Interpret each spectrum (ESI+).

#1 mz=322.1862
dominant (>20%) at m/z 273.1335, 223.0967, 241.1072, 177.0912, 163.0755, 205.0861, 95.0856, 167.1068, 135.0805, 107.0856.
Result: Likely formula C14H24O7 ([M+NH4]+, ion C14H28NO7+). Retention 7.1 min.
Peak assignments: 273.1335: C13H21O6+ (CH7NO lost) | 241.1072: C12H17O5+ (C2H11NO2 lost) | 223.0967: C12H15O4+ (C2H13NO3 lost) | 205.0861: C12H13O3+ | 177.0912: C11H13O2+ | 167.1068: C10H15O2+ | 163.0755: C10H11O2+ | 135.0805: C9H11O+ | 107.0856: C8H11+ | 95.0856: C7H11+

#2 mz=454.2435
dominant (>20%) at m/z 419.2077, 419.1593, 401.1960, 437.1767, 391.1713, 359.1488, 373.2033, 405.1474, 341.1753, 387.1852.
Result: Likely formula C23H32O8 ([M+NH4]+, ion C23H36NO8+). Retention 7.1 min.
Peak assignments: 419.2077: C23H31O7+ (H2O + NH3 lost) | 401.1960: C23H29O6+ (2 H2O + NH3 lost) | 359.1488: C20H23O6+ (C3H13NO2 lost) | 341.1753: C21H25O4+

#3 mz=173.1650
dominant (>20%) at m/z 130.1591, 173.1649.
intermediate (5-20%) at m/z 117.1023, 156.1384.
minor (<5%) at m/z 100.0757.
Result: Likely formula C9H20N2O ([M+H]+, ion C9H21N2O+). Retention 7.1 min.
Peak assignments: 173.1649: C9H21N2O+ (precursor) | 156.1384: C9H18NO+ (NH3 lost) | 130.1591: C8H20N+ (HNCO lost) | 117.1023: C5H13N2O+ (C4H8 lost)
Chance of each structure for C9H20N2O [M+H]+: 1,1-dibutylurea, CCCCN(CCCC)C(N)=O: 46% | none of these: 54%

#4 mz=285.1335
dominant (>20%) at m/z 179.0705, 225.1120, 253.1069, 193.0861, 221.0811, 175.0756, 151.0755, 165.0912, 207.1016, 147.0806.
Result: Likely formula C14H20O6 ([M+H]+, ion C14H21O6+). Retention 7.1 min.
Peak assignments: 253.1069: C13H17O5+ (CH4O lost) | 225.1120: C12H17O4+ (C2H4O2 lost) | 221.0811: C12H13O4+ (C2H8O2 lost) | 207.1016: C12H15O3+ (C2H6O3 lost) | 193.0861: C11H13O3+ (C3H8O3 lost) | 179.0705: C10H11O3+ | 175.0756: C11H11O2+ | 165.0912: C10H13O2+ | 151.0755: C9H11O2+ | 147.0806: C10H11O+

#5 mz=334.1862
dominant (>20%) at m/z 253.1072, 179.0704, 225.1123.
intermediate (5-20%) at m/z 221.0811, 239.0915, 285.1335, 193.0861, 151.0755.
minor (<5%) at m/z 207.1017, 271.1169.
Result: Likely formula C15H24O7 ([M+NH4]+, ion C15H28NO7+). Retention 7.1 min.
Peak assignments: 285.1335: C14H21O6+ (CH7NO lost) | 253.1072: C13H17O5+ (C2H11NO2 lost) | 239.0915: C12H15O5+ (C3H13NO2 lost) | 225.1123: C12H17O4+ | 221.0811: C12H13O4+ | 207.1017: C12H15O3+ | 179.0704: C10H11O3+ | 151.0755: C9H11O2+

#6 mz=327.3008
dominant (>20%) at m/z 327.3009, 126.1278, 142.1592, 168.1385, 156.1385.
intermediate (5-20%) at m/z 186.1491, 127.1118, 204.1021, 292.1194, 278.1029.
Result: Likely formula C19H38N2O2 ([M+H]+, ion C19H39N2O2+). Retention 7.2 min.
Peak assignments: 327.3009: C19H39N2O2+ (precursor) | 186.1491: C10H20NO2+ | 168.1385: C10H18NO+ | 156.1385: C9H18NO+ | 142.1592: C9H20N+ | 127.1118: C8H15O+ | 126.1278: C8H16N+

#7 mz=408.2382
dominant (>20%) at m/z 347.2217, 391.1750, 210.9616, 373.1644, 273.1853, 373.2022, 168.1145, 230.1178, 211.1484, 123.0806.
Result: Composition C22H34NO6+; not identified further. Retention 7.3 min.
Peak assignments: 373.2022: C22H29O5+ (H2O + NH3 lost) | 347.2217: C21H31O4+ (CH3NO2 lost) | 273.1853: C18H25O2+ | 230.1178: C14H16NO2+ | 211.1484: C16H19+ | 123.0806: C8H11O+

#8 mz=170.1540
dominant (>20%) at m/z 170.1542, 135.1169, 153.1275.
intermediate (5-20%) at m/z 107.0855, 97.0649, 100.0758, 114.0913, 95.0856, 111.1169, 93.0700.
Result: Composition C10H20NO+; not identified further. Retention 7.3 min.
Peak assignments: 170.1542: C10H20NO+ (precursor) | 153.1275: C10H17O+ (NH3 lost) | 135.1169: C10H15+ (H2O + NH3 lost) | 114.0913: C6H12NO+ (C4H8 lost) | 111.1169: C8H15+ (C2H5NO lost) | 107.0855: C8H11+ (C2H9NO lost) | 100.0758: C5H10NO+ (C5H10 lost) | 97.0649: C6H9O+ (C4H11N lost) | 95.0856: C7H11+ (C3H9NO lost) | 93.0700: C7H9+ (C3H11NO lost)

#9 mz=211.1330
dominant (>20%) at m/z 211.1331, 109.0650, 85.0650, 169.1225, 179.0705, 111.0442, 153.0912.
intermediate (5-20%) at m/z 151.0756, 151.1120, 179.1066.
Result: Composition C12H19O3+; not identified further. Retention 7.3 min.
Peak assignments: 211.1331: C12H19O3+ (precursor) | 179.1066: C11H15O2+ (CH4O lost) | 169.1225: C10H17O2+ (C2H2O lost) | 153.0912: C9H13O2+ (C3H6O lost) | 151.1120: C10H15O+ (C2H4O2 lost) | 151.0756: C9H11O2+ (C3H8O lost) | 111.0442: C6H7O2+ | 109.0650: C7H9O+ | 85.0650: C5H9O+

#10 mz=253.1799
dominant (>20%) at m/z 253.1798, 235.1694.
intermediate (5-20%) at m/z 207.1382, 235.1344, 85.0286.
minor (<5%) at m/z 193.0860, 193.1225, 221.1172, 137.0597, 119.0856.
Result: Likely formula C15H24O3 ([M+H]+, ion C15H25O3+). Retention 7.4 min.
Peak assignments: 253.1798: C15H25O3+ (precursor) | 235.1694: C15H23O2+ (H2O lost) | 207.1382: C13H19O2+ (C2H6O lost) | 193.1225: C12H17O2+ (C3H8O lost) | 137.0597: C8H9O2+ | 119.0856: C9H11+ | 85.0286: C4H5O2+

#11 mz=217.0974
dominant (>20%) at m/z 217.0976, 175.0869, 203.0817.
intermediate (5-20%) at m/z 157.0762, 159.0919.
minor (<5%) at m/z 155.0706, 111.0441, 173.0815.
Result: Composition C12H13N2O2+; not identified further. Likely class: Diazanaphthalenes. Retention 7.4 min.
Peak assignments: 217.0976: C12H13N2O2+ (precursor) | 203.0817: C11H11N2O2+ (CH2 lost) | 175.0869: C10H11N2O+ (C2H2O lost) | 159.0919: C10H11N2+ (C2H2O2 lost) | 157.0762: C10H9N2+ (C2H4O2 lost)

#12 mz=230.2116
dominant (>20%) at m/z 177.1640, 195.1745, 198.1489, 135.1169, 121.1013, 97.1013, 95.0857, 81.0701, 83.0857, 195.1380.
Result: Composition C13H28NO2+; not identified further. Retention 7.4 min.
Peak assignments: 195.1745: C13H23O+ (H2O + NH3 lost) | 177.1640: C13H21+ (2 H2O + NH3 lost) | 135.1169: C10H15+ (C3H13NO2 lost) | 121.1013: C9H13+ | 97.1013: C7H13+ | 95.0857: C7H11+ | 83.0857: C6H11+ | 81.0701: C6H9+

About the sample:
Source given for the study: Ocean Environmental Samples
Acquired on: Q Exactive
Method: Q Exactive LC-MS
Title: 220420 PlumesBlooms EnvMetabOrbi
MassIVE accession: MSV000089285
